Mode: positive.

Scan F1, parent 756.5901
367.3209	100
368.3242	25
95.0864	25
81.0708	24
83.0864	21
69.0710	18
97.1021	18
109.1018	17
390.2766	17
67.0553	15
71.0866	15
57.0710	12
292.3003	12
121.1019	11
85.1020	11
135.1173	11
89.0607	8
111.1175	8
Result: C43H83NO7P+; most likely C43H82NO7P as [M+H]+. No structure assigned. Class: Glycerophospholipids. tR 1007 s.
Peak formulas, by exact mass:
- 390.2766 = C20H41NO4P+
- 367.3209 = C23H43O3+
- 292.3003 = C20H38N+
- 135.1173 = C10H15+
- 121.1019 = C9H13+
- 111.1175 = C8H15+
- 109.1018 = C8H13+
- 97.1021 = C7H13+
- 95.0864 = C7H11+
- 85.1020 = C6H13+
- 83.0864 = C6H11+
- 81.0708 = C6H9+
- 71.0866 = C5H11+
- 69.0710 = C5H9+
- 67.0553 = C5H7+
- 57.0710 = C4H9+

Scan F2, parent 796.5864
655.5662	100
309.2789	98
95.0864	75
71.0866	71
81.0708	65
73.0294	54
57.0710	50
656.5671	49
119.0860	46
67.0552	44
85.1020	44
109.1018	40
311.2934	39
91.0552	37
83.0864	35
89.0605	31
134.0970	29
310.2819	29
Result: [M+H]+ of PE 40:4, C45H82NO8P (rule-based lipid annotation). tR 1000 s.
Peak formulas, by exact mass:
- 655.5662 = C43H75O4+
- 309.2789 = C20H37O2+
- 134.0970 = C9H12N+
- 119.0860 = C9H11+
- 109.1018 = C8H13+
- 95.0864 = C7H11+
- 91.0552 = C7H7+
- 85.1020 = C6H13+
- 83.0864 = C6H11+
- 81.0708 = C6H9+
- 73.0294 = C3H5O2+
- 71.0866 = C5H11+
- 67.0552 = C5H7+
- 57.0710 = C4H9+

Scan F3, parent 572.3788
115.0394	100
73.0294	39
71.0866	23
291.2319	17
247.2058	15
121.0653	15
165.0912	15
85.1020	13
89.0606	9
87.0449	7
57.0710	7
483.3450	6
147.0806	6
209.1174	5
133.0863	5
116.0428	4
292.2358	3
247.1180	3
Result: C30H54NO9+; most likely C30H50O9 as [M+NH4]+. No structure assigned. tR 999 s.
Peak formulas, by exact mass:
- 291.2319 = C19H31O2+
- 247.2058 = C17H27O+
- 209.1174 = C12H17O3+
- 165.0912 = C10H13O2+
- 147.0806 = C10H11O+
- 133.0863 = C6H13O3+
- 121.0653 = C8H9O+
- 115.0394 = C5H7O3+
- 89.0606 = C4H9O2+
- 87.0449 = C4H7O2+
- 85.1020 = C6H13+
- 73.0294 = C3H5O2+
- 71.0866 = C5H11+
- 57.0710 = C4H9+

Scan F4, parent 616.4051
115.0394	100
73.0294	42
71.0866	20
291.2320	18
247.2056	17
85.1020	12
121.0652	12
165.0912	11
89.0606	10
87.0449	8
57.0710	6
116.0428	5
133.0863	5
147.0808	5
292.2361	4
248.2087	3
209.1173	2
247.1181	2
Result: C32H58NO10+; most likely C32H54O10 as [M+NH4]+. No structure assigned. tR 997 s.
Peak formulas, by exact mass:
- 291.2320 = C19H31O2+
- 247.2056 = C17H27O+
- 165.0912 = C10H13O2+
- 147.0808 = C10H11O+
- 133.0863 = C6H13O3+
- 121.0652 = C8H9O+
- 115.0394 = C5H7O3+
- 89.0606 = C4H9O2+
- 87.0449 = C4H7O2+
- 85.1020 = C6H13+
- 73.0294 = C3H5O2+
- 71.0866 = C5H11+
- 57.0710 = C4H9+

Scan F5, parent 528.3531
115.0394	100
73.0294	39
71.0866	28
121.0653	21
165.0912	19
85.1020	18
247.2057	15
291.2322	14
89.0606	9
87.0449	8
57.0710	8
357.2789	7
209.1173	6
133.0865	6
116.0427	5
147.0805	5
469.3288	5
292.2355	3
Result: C28H50NO8+; most likely C28H46O8 as [M+NH4]+. No structure assigned. tR 1002 s.
Peak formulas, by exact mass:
- 291.2322 = C19H31O2+
- 247.2057 = C17H27O+
- 209.1173 = C12H17O3+
- 165.0912 = C10H13O2+
- 147.0805 = C10H11O+
- 121.0653 = C8H9O+
- 115.0394 = C5H7O3+
- 87.0449 = C4H7O2+
- 85.1020 = C6H13+
- 73.0294 = C3H5O2+
- 71.0866 = C5H11+
- 57.0710 = C4H9+

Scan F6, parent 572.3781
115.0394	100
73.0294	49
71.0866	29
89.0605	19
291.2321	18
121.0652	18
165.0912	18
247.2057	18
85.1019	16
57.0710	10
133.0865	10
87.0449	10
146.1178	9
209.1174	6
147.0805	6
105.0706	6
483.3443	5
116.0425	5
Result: C30H54NO9+; most likely C30H50O9 as [M+NH4]+. No structure assigned. tR 989 s.
Peak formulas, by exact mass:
- 291.2321 = C19H31O2+
- 247.2057 = C17H27O+
- 209.1174 = C12H17O3+
- 165.0912 = C10H13O2+
- 147.0805 = C10H11O+
- 133.0865 = C6H13O3+
- 121.0652 = C8H9O+
- 115.0394 = C5H7O3+
- 105.0706 = C8H9+
- 89.0605 = C4H9O2+
- 87.0449 = C4H7O2+
- 85.1019 = C6H13+
- 73.0294 = C3H5O2+
- 71.0866 = C5H11+
- 57.0710 = C4H9+

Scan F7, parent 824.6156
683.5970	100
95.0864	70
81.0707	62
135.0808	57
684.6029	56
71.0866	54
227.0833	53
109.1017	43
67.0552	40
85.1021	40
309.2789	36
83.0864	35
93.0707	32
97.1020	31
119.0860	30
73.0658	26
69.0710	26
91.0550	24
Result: The ion is C47H87NO8P+. Class: Glycerophospholipids. tR 1001 s.
Peak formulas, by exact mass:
- 683.5970 = C45H79O4+
- 309.2789 = C20H37O2+
- 227.0833 = C11H16O3P+
- 135.0808 = C9H11O+
- 119.0860 = C9H11+
- 109.1017 = C8H13+
- 97.1020 = C7H13+
- 95.0864 = C7H11+
- 93.0707 = C7H9+
- 91.0550 = C7H7+
- 85.1021 = C6H13+
- 83.0864 = C6H11+
- 81.0707 = C6H9+
- 73.0658 = C4H9O+
- 71.0866 = C5H11+
- 69.0710 = C5H9+
- 67.0552 = C5H7+

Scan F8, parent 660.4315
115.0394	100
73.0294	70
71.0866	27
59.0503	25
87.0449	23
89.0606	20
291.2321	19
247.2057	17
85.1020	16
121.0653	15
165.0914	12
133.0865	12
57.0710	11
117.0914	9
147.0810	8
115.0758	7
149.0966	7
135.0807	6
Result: C34H62NO11+; most likely C34H58O11 as [M+NH4]+. No structure assigned. tR 1007 s.
Peak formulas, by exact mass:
- 291.2321 = C19H31O2+
- 247.2057 = C17H27O+
- 165.0914 = C10H13O2+
- 149.0966 = C10H13O+
- 147.0810 = C10H11O+
- 135.0807 = C9H11O+
- 133.0865 = C6H13O3+
- 121.0653 = C8H9O+
- 117.0914 = C6H13O2+
- 115.0758 = C6H11O2+
- 115.0394 = C5H7O3+
- 89.0606 = C4H9O2+
- 87.0449 = C4H7O2+
- 85.1020 = C6H13+
- 73.0294 = C3H5O2+
- 71.0866 = C5H11+
- 59.0503 = C3H7O+
- 57.0710 = C4H9+

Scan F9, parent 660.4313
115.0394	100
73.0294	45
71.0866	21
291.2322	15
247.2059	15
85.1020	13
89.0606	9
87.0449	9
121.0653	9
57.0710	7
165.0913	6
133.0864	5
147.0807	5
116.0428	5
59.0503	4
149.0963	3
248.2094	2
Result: C34H62NO11+; most likely C34H58O11 as [M+NH4]+. No structure assigned. tR 996 s.
Peak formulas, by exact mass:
- 291.2322 = C19H31O2+
- 247.2059 = C17H27O+
- 165.0913 = C10H13O2+
- 147.0807 = C10H11O+
- 133.0864 = C6H13O3+
- 121.0653 = C8H9O+
- 115.0394 = C5H7O3+
- 89.0606 = C4H9O2+
- 87.0449 = C4H7O2+
- 85.1020 = C6H13+
- 73.0294 = C3H5O2+
- 71.0866 = C5H11+
- 57.0710 = C4H9+

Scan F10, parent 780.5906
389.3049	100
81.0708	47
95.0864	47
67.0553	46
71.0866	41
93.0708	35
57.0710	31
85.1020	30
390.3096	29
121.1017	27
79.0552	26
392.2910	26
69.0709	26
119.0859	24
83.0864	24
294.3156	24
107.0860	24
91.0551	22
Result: The ion is C45H83NO7P+. Class: Glycerophospholipids. tR 1001 s.
Peak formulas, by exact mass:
- 389.3049 = C25H41O3+
- 294.3156 = C20H40N+
- 121.1017 = C9H13+
- 119.0859 = C9H11+
- 107.0860 = C8H11+
- 95.0864 = C7H11+
- 93.0708 = C7H9+
- 91.0551 = C7H7+
- 85.1020 = C6H13+
- 83.0864 = C6H11+
- 81.0708 = C6H9+
- 79.0552 = C6H7+
- 71.0866 = C5H11+
- 69.0709 = C5H9+
- 67.0553 = C5H7+
- 57.0710 = C4H9+

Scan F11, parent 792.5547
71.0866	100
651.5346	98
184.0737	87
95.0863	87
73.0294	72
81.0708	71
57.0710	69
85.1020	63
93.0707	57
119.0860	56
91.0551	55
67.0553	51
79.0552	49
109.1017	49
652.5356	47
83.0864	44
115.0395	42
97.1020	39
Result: The ion is C45H79NO8P+. Class: Glycerophospholipids. tR 1005 s.
Peak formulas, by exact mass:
- 184.0737 = C5H15NO4P+
- 119.0860 = C9H11+
- 115.0395 = C5H7O3+
- 109.1017 = C8H13+
- 97.1020 = C7H13+
- 95.0863 = C7H11+
- 93.0707 = C7H9+
- 91.0551 = C7H7+
- 85.1020 = C6H13+
- 83.0864 = C6H11+
- 81.0708 = C6H9+
- 79.0552 = C6H7+
- 73.0294 = C3H5O2+
- 71.0866 = C5H11+
- 67.0553 = C5H7+
- 57.0710 = C4H9+

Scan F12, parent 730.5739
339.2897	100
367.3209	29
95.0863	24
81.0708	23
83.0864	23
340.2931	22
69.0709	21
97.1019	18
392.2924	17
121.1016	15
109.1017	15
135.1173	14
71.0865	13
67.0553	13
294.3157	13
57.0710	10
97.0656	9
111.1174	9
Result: The ion is C41H81NO7P+. Class: Glycerophospholipids. tR 996 s.
Peak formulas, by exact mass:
- 392.2924 = C20H43NO4P+
- 367.3209 = C23H43O3+
- 339.2897 = C21H39O3+
- 294.3157 = C20H40N+
- 135.1173 = C10H15+
- 121.1016 = C9H13+
- 111.1174 = C8H15+
- 109.1017 = C8H13+
- 97.1019 = C7H13+
- 97.0656 = C6H9O+
- 95.0863 = C7H11+
- 83.0864 = C6H11+
- 81.0708 = C6H9+
- 71.0865 = C5H11+
- 69.0709 = C5H9+
- 67.0553 = C5H7+
- 57.0710 = C4H9+

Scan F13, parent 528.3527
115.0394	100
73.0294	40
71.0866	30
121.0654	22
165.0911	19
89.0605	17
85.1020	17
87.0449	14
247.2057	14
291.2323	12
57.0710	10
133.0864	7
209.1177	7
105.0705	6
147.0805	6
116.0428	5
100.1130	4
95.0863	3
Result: C28H50NO8+; most likely C28H46O8 as [M+NH4]+. No structure assigned. tR 991 s.
Peak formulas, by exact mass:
- 291.2323 = C19H31O2+
- 247.2057 = C17H27O+
- 209.1177 = C12H17O3+
- 165.0911 = C10H13O2+
- 147.0805 = C10H11O+
- 121.0654 = C8H9O+
- 115.0394 = C5H7O3+
- 105.0705 = C8H9+
- 87.0449 = C4H7O2+
- 85.1020 = C6H13+
- 73.0294 = C3H5O2+
- 71.0866 = C5H11+
- 57.0710 = C4H9+

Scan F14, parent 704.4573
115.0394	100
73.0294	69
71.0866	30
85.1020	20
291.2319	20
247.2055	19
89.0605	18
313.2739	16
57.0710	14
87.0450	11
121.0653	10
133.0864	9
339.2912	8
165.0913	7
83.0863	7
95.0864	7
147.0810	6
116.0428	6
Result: C36H66NO12+; most likely C36H62O12 as [M+NH4]+. No structure assigned. tR 994 s.
Peak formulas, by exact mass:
- 339.2912 = C21H39O3+
- 313.2739 = C19H37O3+
- 291.2319 = C19H31O2+
- 247.2055 = C17H27O+
- 165.0913 = C10H13O2+
- 147.0810 = C10H11O+
- 133.0864 = C6H13O3+
- 121.0653 = C8H9O+
- 115.0394 = C5H7O3+
- 95.0864 = C7H11+
- 89.0605 = C4H9O2+
- 87.0450 = C4H7O2+
- 85.1020 = C6H13+
- 83.0863 = C6H11+
- 73.0294 = C3H5O2+
- 71.0866 = C5H11+
- 57.0710 = C4H9+

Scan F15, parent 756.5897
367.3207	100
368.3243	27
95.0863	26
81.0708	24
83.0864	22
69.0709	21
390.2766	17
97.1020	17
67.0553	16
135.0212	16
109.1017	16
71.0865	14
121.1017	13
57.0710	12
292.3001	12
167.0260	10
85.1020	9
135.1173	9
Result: C43H83NO7P+; most likely C43H82NO7P as [M+H]+. No structure assigned. Class: Glycerophospholipids. tR 996 s.
Peak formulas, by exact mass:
- 390.2766 = C20H41NO4P+
- 367.3207 = C23H43O3+
- 292.3001 = C20H38N+
- 135.1173 = C10H15+
- 135.0212 = C4H8O3P+
- 121.1017 = C9H13+
- 109.1017 = C8H13+
- 97.1020 = C7H13+
- 95.0863 = C7H11+
- 85.1020 = C6H13+
- 83.0864 = C6H11+
- 81.0708 = C6H9+
- 71.0865 = C5H11+
- 69.0709 = C5H9+
- 67.0553 = C5H7+
- 57.0710 = C4H9+

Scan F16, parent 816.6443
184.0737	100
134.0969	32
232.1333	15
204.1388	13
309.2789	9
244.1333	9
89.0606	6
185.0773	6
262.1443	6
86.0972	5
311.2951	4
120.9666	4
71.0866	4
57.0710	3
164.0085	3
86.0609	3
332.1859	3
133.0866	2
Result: phosphatidylcholine; PC 38:1; C46H90NO8P; [M+H]+. Only the total of carbons and double bonds is known. tR 990 s.
Peak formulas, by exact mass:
- 311.2951 = C20H39O2+
- 309.2789 = C20H37O2+
- 262.1443 = C15H20NO3+
- 244.1333 = C15H18NO2+
- 232.1333 = C14H18NO2+
- 204.1388 = C13H18NO+
- 184.0737 = C5H15NO4P+
- 134.0969 = C9H12N+
- 86.0972 = C5H12N+

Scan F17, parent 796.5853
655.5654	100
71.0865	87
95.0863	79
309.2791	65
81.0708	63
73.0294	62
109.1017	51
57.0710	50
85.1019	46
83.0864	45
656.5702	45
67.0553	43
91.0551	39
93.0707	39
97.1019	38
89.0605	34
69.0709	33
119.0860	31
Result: Level 3: PE 40:4 | C45H82NO8P | [M+H]+. Sum composition; the individual chains are not resolved. tR 989 s.
Peak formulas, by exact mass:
- 655.5654 = C43H75O4+
- 309.2791 = C20H37O2+
- 119.0860 = C9H11+
- 109.1017 = C8H13+
- 97.1019 = C7H13+
- 95.0863 = C7H11+
- 93.0707 = C7H9+
- 91.0551 = C7H7+
- 85.1019 = C6H13+
- 83.0864 = C6H11+
- 81.0708 = C6H9+
- 73.0294 = C3H5O2+
- 71.0865 = C5H11+
- 69.0709 = C5H9+
- 67.0553 = C5H7+
- 57.0710 = C4H9+

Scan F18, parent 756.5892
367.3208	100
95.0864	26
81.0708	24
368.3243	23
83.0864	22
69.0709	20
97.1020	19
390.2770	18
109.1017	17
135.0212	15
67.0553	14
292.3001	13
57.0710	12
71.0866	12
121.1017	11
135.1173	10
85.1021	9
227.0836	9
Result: C43H83NO7P+; most likely C43H82NO7P as [M+H]+. No structure assigned. Class: Glycerophospholipids. tR 986 s.
Peak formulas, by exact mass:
- 390.2770 = C20H41NO4P+
- 367.3208 = C23H43O3+
- 292.3001 = C20H38N+
- 227.0836 = C11H16O3P+
- 135.1173 = C10H15+
- 135.0212 = C4H8O3P+
- 121.1017 = C9H13+
- 109.1017 = C8H13+
- 97.1020 = C7H13+
- 95.0864 = C7H11+
- 85.1021 = C6H13+
- 83.0864 = C6H11+
- 81.0708 = C6H9+
- 71.0866 = C5H11+
- 69.0709 = C5H9+
- 67.0553 = C5H7+
- 57.0710 = C4H9+

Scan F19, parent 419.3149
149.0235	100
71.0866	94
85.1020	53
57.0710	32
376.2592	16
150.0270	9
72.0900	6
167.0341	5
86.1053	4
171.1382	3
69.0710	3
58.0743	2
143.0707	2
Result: Unassigned. tR 994 s.

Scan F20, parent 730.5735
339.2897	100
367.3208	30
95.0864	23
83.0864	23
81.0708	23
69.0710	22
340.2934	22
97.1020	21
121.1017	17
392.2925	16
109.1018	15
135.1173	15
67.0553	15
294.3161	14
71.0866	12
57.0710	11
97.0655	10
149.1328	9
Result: The ion is C41H81NO7P+. Class: Glycerophospholipids. tR 985 s.
Peak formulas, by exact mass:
- 392.2925 = C20H43NO4P+
- 367.3208 = C23H43O3+
- 339.2897 = C21H39O3+
- 294.3161 = C20H40N+
- 149.1328 = C11H17+
- 135.1173 = C10H15+
- 121.1017 = C9H13+
- 109.1018 = C8H13+
- 97.1020 = C7H13+
- 97.0655 = C6H9O+
- 95.0864 = C7H11+
- 83.0864 = C6H11+
- 81.0708 = C6H9+
- 71.0866 = C5H11+
- 69.0710 = C5H9+
- 67.0553 = C5H7+
- 57.0710 = C4H9+

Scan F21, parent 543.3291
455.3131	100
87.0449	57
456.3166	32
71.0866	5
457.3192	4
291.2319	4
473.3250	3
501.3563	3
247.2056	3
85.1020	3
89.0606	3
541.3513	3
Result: No annotation. tR 1005 s.

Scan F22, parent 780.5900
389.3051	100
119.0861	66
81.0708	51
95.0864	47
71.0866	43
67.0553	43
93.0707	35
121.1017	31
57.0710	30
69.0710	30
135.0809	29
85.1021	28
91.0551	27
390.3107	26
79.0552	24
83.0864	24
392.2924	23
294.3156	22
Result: The ion is C45H83NO7P+. tR 990 s.
Peak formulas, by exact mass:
- 392.2924 = C20H43NO4P+
- 389.3051 = C25H41O3+
- 294.3156 = C20H40N+
- 135.0809 = C9H11O+
- 121.1017 = C9H13+
- 119.0861 = C9H11+
- 95.0864 = C7H11+
- 93.0707 = C7H9+
- 91.0551 = C7H7+
- 85.1021 = C6H13+
- 83.0864 = C6H11+
- 81.0708 = C6H9+
- 79.0552 = C6H7+
- 71.0866 = C5H11+
- 69.0710 = C5H9+
- 67.0553 = C5H7+
- 57.0710 = C4H9+

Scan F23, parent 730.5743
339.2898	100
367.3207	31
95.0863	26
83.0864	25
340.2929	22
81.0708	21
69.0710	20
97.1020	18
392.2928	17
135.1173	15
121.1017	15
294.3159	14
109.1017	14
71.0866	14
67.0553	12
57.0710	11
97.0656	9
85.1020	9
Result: The ion is C41H81NO7P+. Class: Glycerophospholipids. tR 1007 s.
Peak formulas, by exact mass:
- 392.2928 = C20H43NO4P+
- 367.3207 = C23H43O3+
- 339.2898 = C21H39O3+
- 294.3159 = C20H40N+
- 135.1173 = C10H15+
- 121.1017 = C9H13+
- 109.1017 = C8H13+
- 97.1020 = C7H13+
- 97.0656 = C6H9O+
- 95.0863 = C7H11+
- 85.1020 = C6H13+
- 83.0864 = C6H11+
- 81.0708 = C6H9+
- 71.0866 = C5H11+
- 69.0710 = C5H9+
- 67.0553 = C5H7+
- 57.0710 = C4H9+

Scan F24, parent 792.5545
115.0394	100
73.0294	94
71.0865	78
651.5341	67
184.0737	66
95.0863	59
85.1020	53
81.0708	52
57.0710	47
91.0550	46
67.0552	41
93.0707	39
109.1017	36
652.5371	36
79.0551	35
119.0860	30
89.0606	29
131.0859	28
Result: The ion is C45H79NO8P+. Class: Glycerophospholipids. tR 994 s.
Peak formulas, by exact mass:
- 184.0737 = C5H15NO4P+
- 131.0859 = C10H11+
- 119.0860 = C9H11+
- 115.0394 = C5H7O3+
- 109.1017 = C8H13+
- 95.0863 = C7H11+
- 93.0707 = C7H9+
- 91.0550 = C7H7+
- 85.1020 = C6H13+
- 81.0708 = C6H9+
- 79.0551 = C6H7+
- 73.0294 = C3H5O2+
- 71.0865 = C5H11+
- 67.0552 = C5H7+
- 57.0710 = C4H9+

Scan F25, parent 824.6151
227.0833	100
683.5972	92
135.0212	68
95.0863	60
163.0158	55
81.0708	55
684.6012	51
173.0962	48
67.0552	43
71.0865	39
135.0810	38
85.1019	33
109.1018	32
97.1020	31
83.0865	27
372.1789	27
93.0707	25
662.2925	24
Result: Fragments are those of a phosphatidylethanolamine. Mass fits PE 42:4, C47H86NO8P, as [M+H]+. tR 987 s.
Peak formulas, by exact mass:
- 683.5972 = C45H79O4+
- 372.1789 = C14H31NO8P+
- 227.0833 = C11H16O3P+
- 173.0962 = C12H13O+
- 163.0158 = C5H8O4P+
- 135.0810 = C9H11O+
- 135.0212 = C4H8O3P+
- 109.1018 = C8H13+
- 97.1020 = C7H13+
- 95.0863 = C7H11+
- 93.0707 = C7H9+
- 85.1019 = C6H13+
- 83.0865 = C6H11+
- 81.0708 = C6H9+
- 71.0865 = C5H11+
- 67.0552 = C5H7+

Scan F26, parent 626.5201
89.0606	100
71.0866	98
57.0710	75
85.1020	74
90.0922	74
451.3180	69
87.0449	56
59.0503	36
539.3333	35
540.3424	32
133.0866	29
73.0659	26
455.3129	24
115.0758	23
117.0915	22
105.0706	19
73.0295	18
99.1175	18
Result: The ion is C33H72NO9+. Class: Organooxygen compounds. tR 1004 s.
Peak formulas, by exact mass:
- 117.0915 = C6H13O2+
- 115.0758 = C6H11O2+
- 105.0706 = C8H9+
- 99.1175 = C7H15+
- 87.0449 = C4H7O2+
- 85.1020 = C6H13+
- 73.0659 = C4H9O+
- 73.0295 = C3H5O2+
- 71.0866 = C5H11+
- 59.0503 = C3H7O+
- 57.0710 = C4H9+

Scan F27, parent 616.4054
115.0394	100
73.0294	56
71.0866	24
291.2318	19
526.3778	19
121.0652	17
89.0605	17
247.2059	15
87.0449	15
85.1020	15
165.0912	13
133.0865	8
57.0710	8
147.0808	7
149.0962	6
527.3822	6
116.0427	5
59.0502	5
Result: C32H58NO10+; most likely C32H54O10 as [M+NH4]+. No structure assigned. tR 1008 s.
Peak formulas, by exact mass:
- 526.3778 = C29H52NO7+
- 291.2318 = C19H31O2+
- 247.2059 = C17H27O+
- 165.0912 = C10H13O2+
- 149.0962 = C10H13O+
- 147.0808 = C10H11O+
- 133.0865 = C6H13O3+
- 121.0652 = C8H9O+
- 115.0394 = C5H7O3+
- 89.0605 = C4H9O2+
- 87.0449 = C4H7O2+
- 85.1020 = C6H13+
- 73.0294 = C3H5O2+
- 71.0866 = C5H11+
- 59.0502 = C3H7O+
- 57.0710 = C4H9+

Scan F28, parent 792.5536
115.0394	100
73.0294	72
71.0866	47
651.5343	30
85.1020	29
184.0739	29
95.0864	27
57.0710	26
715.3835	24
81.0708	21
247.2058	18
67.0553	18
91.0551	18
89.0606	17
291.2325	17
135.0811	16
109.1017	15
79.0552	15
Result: The ion is C45H79NO8P+. tR 984 s.
Peak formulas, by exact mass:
- 291.2325 = C19H31O2+
- 247.2058 = C17H27O+
- 184.0739 = C5H15NO4P+
- 135.0811 = C9H11O+
- 115.0394 = C5H7O3+
- 109.1017 = C8H13+
- 95.0864 = C7H11+
- 91.0551 = C7H7+
- 85.1020 = C6H13+
- 81.0708 = C6H9+
- 79.0552 = C6H7+
- 73.0294 = C3H5O2+
- 71.0866 = C5H11+
- 67.0553 = C5H7+
- 57.0710 = C4H9+

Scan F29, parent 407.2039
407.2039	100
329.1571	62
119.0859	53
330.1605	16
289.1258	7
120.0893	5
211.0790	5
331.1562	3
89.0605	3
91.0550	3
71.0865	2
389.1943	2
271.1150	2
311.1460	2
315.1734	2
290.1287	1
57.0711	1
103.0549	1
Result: No annotation. tR 1005 s.

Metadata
Species: Fusarium fujikuroi
Mass spectrometer: Q Exactive
Medium: high-nitrogen ICI medium (60 mM NH4NO3)
Treatment: conditioned medium of R. solanacearum GMI1000 (ralsolamycin producer)
Material: culture extract
Dataset: Fusarium
Accession: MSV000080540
